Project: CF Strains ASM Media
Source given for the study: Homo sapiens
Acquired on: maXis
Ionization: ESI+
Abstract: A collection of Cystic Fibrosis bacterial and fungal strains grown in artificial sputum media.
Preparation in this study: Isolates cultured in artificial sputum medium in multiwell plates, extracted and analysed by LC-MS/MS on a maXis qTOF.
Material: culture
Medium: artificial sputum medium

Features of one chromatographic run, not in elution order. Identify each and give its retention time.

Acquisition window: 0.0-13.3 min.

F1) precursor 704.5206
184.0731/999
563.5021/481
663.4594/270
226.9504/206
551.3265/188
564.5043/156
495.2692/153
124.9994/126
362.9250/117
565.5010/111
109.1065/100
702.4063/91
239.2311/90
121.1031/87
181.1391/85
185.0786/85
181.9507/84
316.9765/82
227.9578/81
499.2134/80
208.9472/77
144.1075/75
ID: The ion is C38H75NO8P+. Confidence 0.97. tR 13.2 min.
Annotated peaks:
124.9994 C2H6O4P+
184.0731 C5H15NO4P+
208.9472 C4H2O8P+
563.5021 C36H67O4+

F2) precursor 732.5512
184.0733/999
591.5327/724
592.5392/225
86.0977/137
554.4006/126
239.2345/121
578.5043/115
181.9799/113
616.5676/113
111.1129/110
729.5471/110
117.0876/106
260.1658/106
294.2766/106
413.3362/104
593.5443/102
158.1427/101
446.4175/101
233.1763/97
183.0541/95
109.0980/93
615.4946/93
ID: The ion is C40H79NO8P+. Confidence 0.95. tR 11.0 min.
Annotated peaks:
86.0977 C5H12N+
184.0733 C5H15NO4P+
233.1763 C12H25O4+
260.1658 C16H22NO2+
446.4175 C26H56NO4+
591.5327 C38H71O4+
592.5392 C34H75NO4P+

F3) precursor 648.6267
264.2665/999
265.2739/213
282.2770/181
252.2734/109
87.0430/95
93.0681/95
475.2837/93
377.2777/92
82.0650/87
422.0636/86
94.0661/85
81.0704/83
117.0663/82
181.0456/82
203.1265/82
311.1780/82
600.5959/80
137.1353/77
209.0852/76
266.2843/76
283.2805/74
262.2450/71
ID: Lipid: Cer 18:1;O2/24:1 (C42H81NO3, [M+H]+). tR 9.7 min.
Annotated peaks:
81.0704 C6H9+
82.0650 C5H8N+
87.0430 C4H7O2+
94.0661 C6H8N+
264.2665 C18H34N+
266.2843 C18H36N+
282.2770 C18H36NO+

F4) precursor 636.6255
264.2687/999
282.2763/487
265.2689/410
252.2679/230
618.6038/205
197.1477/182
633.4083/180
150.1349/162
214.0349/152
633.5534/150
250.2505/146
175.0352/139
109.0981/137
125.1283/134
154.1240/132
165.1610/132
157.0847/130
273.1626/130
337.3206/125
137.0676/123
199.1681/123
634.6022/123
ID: Lipid: Cer 18:1;O2/23:0 (C41H81NO3, [M+H]+). tR 10.6 min.
Annotated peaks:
154.1240 C9H16NO+
157.0847 C8H13O3+
199.1681 C12H23O2+
252.2679 C17H34N+
264.2687 C18H34N+

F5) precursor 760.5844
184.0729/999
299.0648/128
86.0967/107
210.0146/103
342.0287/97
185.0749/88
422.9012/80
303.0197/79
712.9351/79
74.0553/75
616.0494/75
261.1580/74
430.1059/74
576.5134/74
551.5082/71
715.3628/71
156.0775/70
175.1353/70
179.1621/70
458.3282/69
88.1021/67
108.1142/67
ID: PC 34:1, C42H82NO8P, [M+H]+; phosphatidylcholine by its class-specific fragments. Only the total of carbons and double bonds is known. tR 11.5 min.
Annotated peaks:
86.0967 C5H12N+
156.0775 C4H15NO3P+
184.0729 C5H15NO4P+
210.0146 C5H9NO6P+
458.3282 C21H49NO7P+
551.5082 C35H67O4+

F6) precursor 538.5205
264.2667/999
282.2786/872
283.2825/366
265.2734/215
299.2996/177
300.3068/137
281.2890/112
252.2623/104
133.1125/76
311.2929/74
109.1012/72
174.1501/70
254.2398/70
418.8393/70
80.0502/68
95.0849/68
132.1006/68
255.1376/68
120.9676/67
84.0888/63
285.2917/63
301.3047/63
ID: Head-group and chain ions give ceramide: Cer 18:1;O2/16:0, C34H67NO3, [M+H]+. tR 9.9 min.
Annotated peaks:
80.0502 C5H6N+
95.0849 C7H11+
109.1012 C8H13+
132.1006 C6H14NO2+
174.1501 C9H20NO2+
264.2667 C18H34N+
282.2786 C18H36NO+
311.2929 C20H39O2+

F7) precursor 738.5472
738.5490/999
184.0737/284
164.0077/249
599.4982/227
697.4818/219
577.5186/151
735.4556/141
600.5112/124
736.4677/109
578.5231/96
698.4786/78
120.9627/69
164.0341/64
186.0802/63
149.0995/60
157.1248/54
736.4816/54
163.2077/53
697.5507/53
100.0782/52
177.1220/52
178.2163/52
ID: ether phosphatidylcholine; PC O-34:5; C42H76NO7P; [M+H]+. tR 10.7 min.
Annotated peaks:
164.0341 C8H6NO3+
184.0737 C5H15NO4P+
577.5186 C37H69O4+
600.5112 C35H71NO4P+
738.5490 C42H77NO7P+ precursor

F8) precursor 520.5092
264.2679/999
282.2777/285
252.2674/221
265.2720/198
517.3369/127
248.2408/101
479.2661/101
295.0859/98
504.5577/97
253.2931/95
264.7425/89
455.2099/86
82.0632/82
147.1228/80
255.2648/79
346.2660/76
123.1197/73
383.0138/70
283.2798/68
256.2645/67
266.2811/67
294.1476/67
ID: [M+H-H2O]+ of Cer 18:1;O2/16:0, C34H67NO3 (rule-based lipid annotation). tR 12.6 min.
Annotated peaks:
252.2674 C17H34N+
256.2645 C16H34NO+
264.2679 C18H34N+
282.2777 C18H36NO+

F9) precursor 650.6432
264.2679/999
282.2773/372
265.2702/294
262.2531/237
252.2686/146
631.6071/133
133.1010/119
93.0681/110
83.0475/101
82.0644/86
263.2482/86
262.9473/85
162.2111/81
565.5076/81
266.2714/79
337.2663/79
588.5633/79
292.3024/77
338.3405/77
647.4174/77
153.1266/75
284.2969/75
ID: [M+H]+ of Cer 18:1;O2/24:0, C42H83NO3 (rule-based lipid annotation). Double-bond positions are not determined. tR 10.4 min.
Annotated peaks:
82.0644 C5H8N+
133.1010 C10H13+
153.1266 C10H17O+
252.2686 C17H34N+
262.2531 C18H32N+
264.2679 C18H34N+
282.2773 C18H36NO+
284.2969 C18H38NO+
292.3024 C20H38N+
338.3405 C22H44NO+

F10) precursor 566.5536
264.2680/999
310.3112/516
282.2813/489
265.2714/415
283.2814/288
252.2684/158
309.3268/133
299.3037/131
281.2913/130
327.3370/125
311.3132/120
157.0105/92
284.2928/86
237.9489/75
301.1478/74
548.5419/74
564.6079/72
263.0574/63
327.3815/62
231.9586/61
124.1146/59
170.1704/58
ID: Cer 18:1;O2/18:0, C36H71NO3, [M+H]+; ceramide by its class-specific fragments. tR 11.0 min.
Annotated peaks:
252.2684 C17H34N+
264.2680 C18H34N+
282.2813 C18H36NO+
284.2928 C18H38NO+
310.3112 C20H40NO+
548.5419 C36H70NO2+
